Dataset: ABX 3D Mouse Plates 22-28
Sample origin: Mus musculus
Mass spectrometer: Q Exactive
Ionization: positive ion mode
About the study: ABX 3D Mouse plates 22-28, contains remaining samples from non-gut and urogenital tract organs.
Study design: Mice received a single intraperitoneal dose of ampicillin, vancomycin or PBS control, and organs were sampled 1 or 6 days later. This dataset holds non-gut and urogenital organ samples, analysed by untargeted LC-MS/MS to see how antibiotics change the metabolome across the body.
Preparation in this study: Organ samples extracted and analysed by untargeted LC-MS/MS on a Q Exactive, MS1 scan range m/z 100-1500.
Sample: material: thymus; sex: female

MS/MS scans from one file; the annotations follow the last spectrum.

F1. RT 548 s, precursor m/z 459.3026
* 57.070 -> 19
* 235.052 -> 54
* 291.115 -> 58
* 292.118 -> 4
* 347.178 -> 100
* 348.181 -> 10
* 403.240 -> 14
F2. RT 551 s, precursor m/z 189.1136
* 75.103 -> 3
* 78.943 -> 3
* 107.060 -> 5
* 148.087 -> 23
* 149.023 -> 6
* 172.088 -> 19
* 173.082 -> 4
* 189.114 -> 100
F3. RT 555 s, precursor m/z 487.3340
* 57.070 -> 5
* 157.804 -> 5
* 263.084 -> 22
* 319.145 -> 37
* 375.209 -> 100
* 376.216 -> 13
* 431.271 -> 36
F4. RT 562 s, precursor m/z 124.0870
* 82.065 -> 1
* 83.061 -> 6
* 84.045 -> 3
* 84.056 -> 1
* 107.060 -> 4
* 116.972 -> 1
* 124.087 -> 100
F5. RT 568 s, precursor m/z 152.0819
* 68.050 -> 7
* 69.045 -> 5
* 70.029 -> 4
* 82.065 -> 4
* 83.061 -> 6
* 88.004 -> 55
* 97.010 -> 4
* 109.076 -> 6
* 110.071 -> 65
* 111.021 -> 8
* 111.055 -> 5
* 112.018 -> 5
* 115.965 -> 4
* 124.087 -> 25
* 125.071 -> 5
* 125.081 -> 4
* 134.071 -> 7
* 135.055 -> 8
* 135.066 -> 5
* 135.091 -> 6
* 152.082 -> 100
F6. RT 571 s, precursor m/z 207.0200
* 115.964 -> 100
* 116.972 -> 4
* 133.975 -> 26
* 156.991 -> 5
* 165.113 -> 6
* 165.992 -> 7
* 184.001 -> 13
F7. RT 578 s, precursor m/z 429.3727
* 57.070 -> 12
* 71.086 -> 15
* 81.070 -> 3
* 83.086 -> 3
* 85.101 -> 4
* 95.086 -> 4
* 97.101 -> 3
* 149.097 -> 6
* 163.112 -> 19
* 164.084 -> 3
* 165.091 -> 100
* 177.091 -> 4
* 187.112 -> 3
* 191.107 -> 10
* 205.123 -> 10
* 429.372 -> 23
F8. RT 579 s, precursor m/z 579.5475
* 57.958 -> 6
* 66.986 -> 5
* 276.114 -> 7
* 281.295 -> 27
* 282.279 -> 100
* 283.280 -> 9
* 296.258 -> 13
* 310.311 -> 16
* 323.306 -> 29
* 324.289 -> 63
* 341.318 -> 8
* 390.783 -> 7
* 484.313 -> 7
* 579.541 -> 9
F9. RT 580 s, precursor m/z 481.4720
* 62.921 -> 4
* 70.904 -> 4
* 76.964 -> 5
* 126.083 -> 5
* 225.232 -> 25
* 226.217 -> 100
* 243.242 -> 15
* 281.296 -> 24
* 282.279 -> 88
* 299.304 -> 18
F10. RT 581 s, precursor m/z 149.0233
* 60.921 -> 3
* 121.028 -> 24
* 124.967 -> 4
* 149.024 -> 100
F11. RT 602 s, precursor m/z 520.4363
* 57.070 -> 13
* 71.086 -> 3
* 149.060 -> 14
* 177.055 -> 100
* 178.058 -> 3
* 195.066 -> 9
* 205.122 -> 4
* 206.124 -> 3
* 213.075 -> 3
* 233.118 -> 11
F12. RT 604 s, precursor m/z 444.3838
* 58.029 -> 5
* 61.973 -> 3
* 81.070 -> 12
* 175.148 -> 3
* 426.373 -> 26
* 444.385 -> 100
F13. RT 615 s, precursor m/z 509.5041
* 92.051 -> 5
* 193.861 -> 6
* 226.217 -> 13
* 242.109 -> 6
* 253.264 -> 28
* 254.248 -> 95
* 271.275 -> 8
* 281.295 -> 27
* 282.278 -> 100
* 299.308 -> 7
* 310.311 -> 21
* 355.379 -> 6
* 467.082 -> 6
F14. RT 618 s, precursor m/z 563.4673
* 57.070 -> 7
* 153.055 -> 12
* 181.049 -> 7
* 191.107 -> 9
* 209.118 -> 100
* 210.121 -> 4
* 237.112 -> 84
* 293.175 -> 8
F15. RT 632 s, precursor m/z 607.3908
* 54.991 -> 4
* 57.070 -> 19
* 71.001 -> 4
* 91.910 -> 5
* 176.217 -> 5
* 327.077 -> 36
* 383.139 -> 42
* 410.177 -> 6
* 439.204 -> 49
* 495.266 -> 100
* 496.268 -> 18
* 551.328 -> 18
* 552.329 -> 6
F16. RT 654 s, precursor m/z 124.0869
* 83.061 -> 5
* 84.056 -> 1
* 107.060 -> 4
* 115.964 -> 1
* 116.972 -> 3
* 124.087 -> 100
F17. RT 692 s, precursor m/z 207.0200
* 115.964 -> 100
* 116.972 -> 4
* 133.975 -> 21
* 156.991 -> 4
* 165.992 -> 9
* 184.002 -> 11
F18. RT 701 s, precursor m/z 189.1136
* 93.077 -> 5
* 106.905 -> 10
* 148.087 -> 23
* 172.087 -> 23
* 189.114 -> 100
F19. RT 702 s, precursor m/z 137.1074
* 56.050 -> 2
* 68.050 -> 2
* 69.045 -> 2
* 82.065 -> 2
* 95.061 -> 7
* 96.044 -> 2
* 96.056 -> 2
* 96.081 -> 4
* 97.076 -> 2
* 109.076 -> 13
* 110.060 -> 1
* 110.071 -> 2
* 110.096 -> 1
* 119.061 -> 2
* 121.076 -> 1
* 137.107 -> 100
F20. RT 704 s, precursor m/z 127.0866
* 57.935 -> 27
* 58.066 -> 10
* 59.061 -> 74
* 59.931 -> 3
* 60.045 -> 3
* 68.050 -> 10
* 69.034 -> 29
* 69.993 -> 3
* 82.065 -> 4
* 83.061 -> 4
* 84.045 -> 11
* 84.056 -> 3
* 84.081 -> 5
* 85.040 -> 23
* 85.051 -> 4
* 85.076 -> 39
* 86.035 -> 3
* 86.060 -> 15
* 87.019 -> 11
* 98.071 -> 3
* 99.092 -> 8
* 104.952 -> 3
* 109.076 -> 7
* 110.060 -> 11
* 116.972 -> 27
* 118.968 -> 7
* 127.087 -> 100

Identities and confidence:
F1 (459.3026): C28H44O3P+; most likely C28H43O3P as [M+H]+. No structure assigned. Likely class: Benzene and substituted derivatives.
Structure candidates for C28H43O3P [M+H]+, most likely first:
- bis(2,4-ditert-butylphenyl) hydrogen phosphite, CC(C)(C)c1ccc(OP(O)Oc2ccc(C(C)(C)C)cc2C(C)(C)C)c(C(C)(C)C)c1 49%
- bis(3,5-ditert-butylphenyl) hydrogen phosphite, CC(C)(C)c1cc(OP(O)Oc2cc(C(C)(C)C)cc(C(C)(C)C)c2)cc(C(C)(C)C)c1 3%
- bis(3,4-ditert-butylphenyl) hydrogen phosphite, CC(C)(C)c1ccc(OP(O)Oc2ccc(C(C)(C)C)c(C(C)(C)C)c2)cc1C(C)(C)C 3%
- other 45%
Peaks:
- m/z 57.070 C4H9+
- m/z 235.052 C12H12O3P+
- m/z 291.115 C16H20O3P+
- m/z 347.178 C20H28O3P+
- m/z 403.240 C24H36O3P+
F2 (189.1136): The ion is C10H13N4+. (p = 1.00).
Peaks:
- m/z 107.060 C6H7N2+
- m/z 148.087 C8H10N3+
- m/z 172.088 C10H10N3+
- m/z 173.082 C9H9N4+
- m/z 189.114 precursor
F3 (487.3340): C30H48O3P+; most likely C30H47O3P as [M+H]+. No structure assigned. Likely class: Benzene and substituted derivatives.
Structure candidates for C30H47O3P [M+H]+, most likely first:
- CCP(=O)(Oc1ccc(C(C)(C)C)cc1C(C)(C)C)Oc1ccc(C(C)(C)C)cc1C(C)(C)C (in silico) 8%
- bis(2,4-ditert-butyl-6-methylphenyl) hydrogen phosphite, Cc1cc(C(C)(C)C)cc(C(C)(C)C)c1OP(O)Oc1c(C)cc(C(C)(C)C)cc1C(C)(C)C 6%
- bis(2,4-ditert-butylphenyl) ethyl phosphite, CCOP(Oc1ccc(C(C)(C)C)cc1C(C)(C)C)Oc1ccc(C(C)(C)C)cc1C(C)(C)C 4%
- bis(2,6-ditert-butyl-4-methylphenyl) hydrogen phosphite, Cc1cc(C(C)(C)C)c(OP(O)Oc2c(C(C)(C)C)cc(C)cc2C(C)(C)C)c(C(C)(C)C)c1 4%
- other 78%
Peaks:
- m/z 57.070 C4H9+
- m/z 263.084 C14H16O3P+
- m/z 319.145 C18H24O3P+
- m/z 375.209 C22H32O3P+
- m/z 376.216 C22H33O3P+•
- m/z 431.271 C26H40O3P+
F4 (124.0870): The ion is C6H10N3+. Likely class: Diazines.
Peaks:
- m/z 82.065 C5H8N+
- m/z 83.061 C4H7N2+
- m/z 84.056 C3H6N3+
- m/z 107.060 C6H7N2+
- m/z 124.087 precursor
F5 (152.0819): The ion is C7H10N3O+. (p = 1.00).
Structure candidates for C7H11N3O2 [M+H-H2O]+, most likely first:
- 3-amino-4-(1H-imidazol-5-yl)butanoic acid, NC(CC(=O)O)Cc1cnc[nH]1 30%
- 1-Methyl-L-histidine, Cn1cnc(CC(N)C(=O)O)c1 4%
- other 66%
Peaks:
- m/z 68.050 C4H6N+
- m/z 69.045 C3H5N2+
- m/z 70.029 C3H4NO+
- m/z 82.065 C5H8N+
- m/z 83.061 C4H7N2+
- m/z 109.076 C6H9N2+
- m/z 110.071 C5H8N3+
- m/z 111.055 C5H7N2O+
- m/z 124.087 C6H10N3+
- m/z 125.071 C6H9N2O+
- m/z 134.071 C7H8N3+
- m/z 135.055 C7H7N2O+
- m/z 152.082 precursor
F6 (207.0200): No annotation.
F7 (429.3727): The ion is C29H49O2+. Likely class: Prenol lipids. (p = 0.99).
Peaks:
- m/z 57.070 C4H9+
- m/z 71.086 C5H11+
- m/z 85.101 C6H13+
- m/z 149.097 C10H13O+
- m/z 163.112 C11H15O+
- m/z 165.091 C10H13O2+
- m/z 177.091 C11H13O2+
- m/z 191.107 C12H15O2+
- m/z 205.123 C13H17O2+
- m/z 429.372 precursor
F8 (579.5475): C36H71N2O3+; most likely C36H70N2O3 as [M+H]+. No structure assigned. Likely class: Fatty Acyls. (p = 0.95).
Structure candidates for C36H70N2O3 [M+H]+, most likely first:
- CCCCCCCCCCCCCCCC(=O)NCCN(C(C)=O)C(=O)CCCCCCCCCCCCCCC (in silico) 22%
- other 78%
Peaks:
- m/z 281.295 C18H37N2+
- m/z 282.279 C18H36NO+
- m/z 296.258 C18H34NO2+
- m/z 310.311 C20H40NO+
- m/z 323.306 C20H39N2O+
- m/z 324.289 C20H38NO2+
- m/z 341.318 C20H41N2O2+
- m/z 579.541 precursor
F9 (481.4720): C30H61N2O2+; most likely C30H60N2O2 as [M+H]+. No structure assigned.
Structure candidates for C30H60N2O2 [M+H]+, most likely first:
- CCCCCCCCCCCCCCCC(=O)NCCNC(=O)CCCCCCCCCCC (in silico) 18%
- other 82%
Peaks:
- m/z 225.232 C14H29N2+
- m/z 226.217 C14H28NO+
- m/z 281.296 C18H37N2+
- m/z 282.279 C18H36NO+
F10 (149.0233): The ion is C8H5O3+. (p = 0.98).
Peaks:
- m/z 121.028 C7H5O2+
- m/z 149.024 precursor
F11 (520.4363): C32H58NO4+; most likely C32H54O4 as [M+NH4]+. No structure assigned.
Peaks:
- m/z 57.070 C4H9+
- m/z 149.060 C9H9O2+
- m/z 177.055 C10H9O3+
- m/z 195.066 C10H11O4+
- m/z 205.122 C13H17O2+
- m/z 233.118 C14H17O3+
F12 (444.3838): The ion is C29H50NO2+.
Peaks:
- m/z 58.029 C2H4NO+
- m/z 81.070 C6H9+
- m/z 175.148 C13H19+
- m/z 426.373 C29H48NO+
- m/z 444.385 precursor
F13 (509.5041): C32H65N2O2+; most likely C32H64N2O2 as [M+H]+. No structure assigned. Likely class: Fatty Acyls.
Structure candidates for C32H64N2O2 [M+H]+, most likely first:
- N-[2-(tetradecanoylamino)ethyl]hexadecanamide, CCCCCCCCCCCCCCCC(=O)NCCNC(=O)CCCCCCCCCCCCC 50%
- other 50%
Peaks:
- m/z 226.217 C14H28NO+
- m/z 253.264 C16H33N2+
- m/z 254.248 C16H32NO+
- m/z 271.275 C16H35N2O+
- m/z 281.295 C18H37N2+
- m/z 282.278 C18H36NO+
- m/z 310.311 C20H40NO+
F14 (563.4673): The ion is C35H63O5+. (p = 0.98).
Peaks:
- m/z 57.070 C4H9+
- m/z 153.055 C8H9O3+
- m/z 181.049 C9H9O4+
- m/z 191.107 C12H15O2+
- m/z 209.118 C12H17O3+
- m/z 237.112 C13H17O4+
- m/z 293.175 C17H25O4+
F15 (607.3908): C38H56O4P+; most likely C38H55O4P as [M+H]+. No structure assigned. Likely class: Organic phosphoric acids and derivatives. (p = 0.96).
Structure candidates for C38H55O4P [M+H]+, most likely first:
- CC(C)(C)c1ccc(OP(=O)(Oc2ccc(C(C)(C)C)cc2C(C)(C)C)Oc2ccc(C(C)(C)C)cc2C(C)(C)C)cc1 (in silico) 15%
- (2-tert-butylphenyl) bis(2,4-ditert-butylphenyl) phosphate, CC(C)(C)c1ccc(OP(=O)(Oc2ccccc2C(C)(C)C)Oc2ccc(C(C)(C)C)cc2C(C)(C)C)c(C(C)(C)C)c1 14%
- other 71%
Peaks:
- m/z 57.070 C4H9+
- m/z 327.077 C18H16O4P+
- m/z 439.204 C26H32O4P+
- m/z 495.266 C30H40O4P+
- m/z 551.328 C34H48O4P+
F16 (124.0869): The ion is C6H10N3+. Likely class: Diazines.
Peaks:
- m/z 83.061 C4H7N2+
- m/z 84.056 C3H6N3+
- m/z 107.060 C6H7N2+
- m/z 124.087 precursor
F17 (207.0200): No confident match or formula.
F18 (189.1136): The ion is C10H13N4+. May be an in-source fragment.
Peaks:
- m/z 148.087 C8H10N3+
- m/z 172.087 C10H10N3+
- m/z 189.114 precursor
F19 (137.1074): The ion is C8H13N2+.
Peaks:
- m/z 56.050 C3H6N+
- m/z 68.050 C4H6N+
- m/z 69.045 C3H5N2+
- m/z 82.065 C5H8N+
- m/z 95.061 C5H7N2+
- m/z 96.081 C6H10N+
- m/z 97.076 C5H9N2+
- m/z 109.076 C6H9N2+
- m/z 110.096 C7H12N+
- m/z 121.076 C7H9N2+
- m/z 137.107 precursor
F20 (127.0866): C6H11N2O+; most likely C6H10N2O as [M+H]+. No structure assigned. (p = 0.91).
Structure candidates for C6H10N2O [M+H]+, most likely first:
- 2,4-dimethyl-4,5-dihydro-1H-pyrimidin-6-one, CC1=NC(C)CC(=O)N1 45%
- 2-methyl-1,4,5,6-tetrahydro-1,3-diazepin-7-one, CC1=NCCCC(=O)N1 6%
- other 49%
Peaks:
- m/z 58.066 C3H8N+
- m/z 59.061 C2H7N2+
- m/z 60.045 C2H6NO+
- m/z 68.050 C4H6N+
- m/z 69.034 C4H5O+
- m/z 82.065 C5H8N+
- m/z 83.061 C4H7N2+
- m/z 84.045 C4H6NO+
- m/z 84.081 C5H10N+
- m/z 85.040 C3H5N2O+
- m/z 85.076 C4H9N2+
- m/z 86.060 C4H8NO+
- m/z 99.092 C5H11N2+
- m/z 109.076 C6H9N2+
- m/z 110.060 C6H8NO+
- m/z 127.087 precursor
